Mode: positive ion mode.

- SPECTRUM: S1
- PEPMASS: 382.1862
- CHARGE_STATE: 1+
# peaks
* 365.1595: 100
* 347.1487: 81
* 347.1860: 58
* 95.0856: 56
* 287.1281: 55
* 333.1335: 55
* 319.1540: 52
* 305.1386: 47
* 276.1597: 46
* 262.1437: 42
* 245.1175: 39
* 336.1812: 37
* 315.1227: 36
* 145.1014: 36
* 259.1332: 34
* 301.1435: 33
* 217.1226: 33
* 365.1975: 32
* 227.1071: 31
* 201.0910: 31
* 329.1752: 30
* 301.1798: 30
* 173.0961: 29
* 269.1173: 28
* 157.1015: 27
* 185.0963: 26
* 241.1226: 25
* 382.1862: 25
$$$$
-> The ion is C19H28NO7+. (p = 0.97). It comes off at 6.9 min.
Assigned peaks: 95.0856 C7H11+; 145.1014 C11H13+; 157.1015 C12H13+; 173.0961 C12H13O+; 185.0963 C13H13O+ (C6H15NO6 lost); 201.0910 C13H13O2+ (C6H15NO5 lost); 217.1226 C14H17O2+ (C5H11NO5 lost); 241.1226 C16H17O2+ (C3H11NO5 lost); 245.1175 C15H17O3+ (C4H11NO4 lost); 259.1332 C16H19O3+ (C3H9NO4 lost); 262.1437 C15H20NO3+ (C4H8O4 lost); 269.1173 C17H17O3+ (C2H11NO4 lost); 276.1597 C16H22NO3+ (C3H6O4 lost); 287.1281 C17H19O4+ (C2H9NO3 lost); 301.1435 C18H21O4+ (CH7NO3 lost); 305.1386 C17H21O5+ (C2H7NO2 lost); 315.1227 C18H19O5+ (CH9NO2 lost); 319.1540 C18H23O5+ (CH5NO2 lost); 333.1335 C18H21O6+ (CH7NO lost); 336.1812 C18H26NO5+ (CH2O2 lost); 347.1487 C19H23O6+ (H2O + NH3 lost); 365.1595 C19H25O7+ (NH3 lost); 382.1862 C19H28NO7+ precursor

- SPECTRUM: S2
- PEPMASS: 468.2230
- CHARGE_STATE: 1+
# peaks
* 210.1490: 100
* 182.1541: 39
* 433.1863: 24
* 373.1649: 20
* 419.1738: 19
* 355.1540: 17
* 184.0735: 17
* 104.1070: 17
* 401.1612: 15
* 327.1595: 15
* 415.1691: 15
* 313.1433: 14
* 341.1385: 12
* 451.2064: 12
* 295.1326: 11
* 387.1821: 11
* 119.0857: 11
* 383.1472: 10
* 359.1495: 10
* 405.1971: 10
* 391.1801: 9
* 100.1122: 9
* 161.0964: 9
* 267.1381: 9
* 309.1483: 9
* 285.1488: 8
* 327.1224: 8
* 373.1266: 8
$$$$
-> The ion is C23H34NO9+. (p = 0.98). It comes off at 6.9 min.
Assigned peaks: 119.0857 C9H11+; 161.0964 C11H13O+; 182.1541 C11H20NO+; 184.0735 C9H12O4+•; 210.1490 C12H20NO2+; 285.1488 C18H21O3+ (C5H13NO6 lost); 309.1483 C20H21O3+ (C3H13NO6 lost); 327.1595 C20H23O4+ (C3H11NO5 lost); 341.1385 C20H21O5+ (C3H13NO4 lost); 355.1540 C21H23O5+ (C2H11NO4 lost); 359.1495 C20H23O6+ (C3H11NO3 lost); 373.1649 C21H25O6+ (C2H9NO3 lost); 433.1863 C23H29O8+ (H2O + NH3 lost)

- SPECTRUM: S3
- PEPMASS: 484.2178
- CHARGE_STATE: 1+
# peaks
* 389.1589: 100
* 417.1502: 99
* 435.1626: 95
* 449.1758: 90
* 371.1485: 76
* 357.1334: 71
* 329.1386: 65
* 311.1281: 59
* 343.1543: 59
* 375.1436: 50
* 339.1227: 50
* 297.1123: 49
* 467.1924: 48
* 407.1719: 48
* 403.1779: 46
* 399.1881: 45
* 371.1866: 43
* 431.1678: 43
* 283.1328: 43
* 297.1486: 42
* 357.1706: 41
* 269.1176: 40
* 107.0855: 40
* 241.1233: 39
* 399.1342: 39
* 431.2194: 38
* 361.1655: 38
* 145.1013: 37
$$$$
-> The ion is C23H34NO10+. (p = 1.00). It comes off at 6.9 min.
Assigned peaks: 107.0855 C8H11+; 145.1013 C11H13+; 241.1233 C16H17O2+; 339.1227 C20H19O5+ (C3H15NO5 lost); 343.1543 C20H23O5+ (C3H11NO5 lost); 357.1334 C20H21O6+ (C3H13NO4 lost); 357.1706 C21H25O5+ (C2H9NO5 lost); 361.1655 C20H25O6+ (C3H9NO4 lost); 371.1485 C21H23O6+ (C2H11NO4 lost); 371.1866 C22H27O5+ (CH7NO5 lost); 375.1436 C20H23O7+ (C3H11NO3 lost); 389.1589 C21H25O7+ (C2H9NO3 lost); 399.1881 C19H29NO8+•; 467.1924 C23H31O10+ (NH3 lost)

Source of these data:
Source given for the study: Ocean Environmental Samples
Mass spectrometer: Q Exactive
Study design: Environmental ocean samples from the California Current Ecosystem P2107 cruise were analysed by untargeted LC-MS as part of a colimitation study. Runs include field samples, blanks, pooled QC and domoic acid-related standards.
This injection: method: Q Exactive
Study: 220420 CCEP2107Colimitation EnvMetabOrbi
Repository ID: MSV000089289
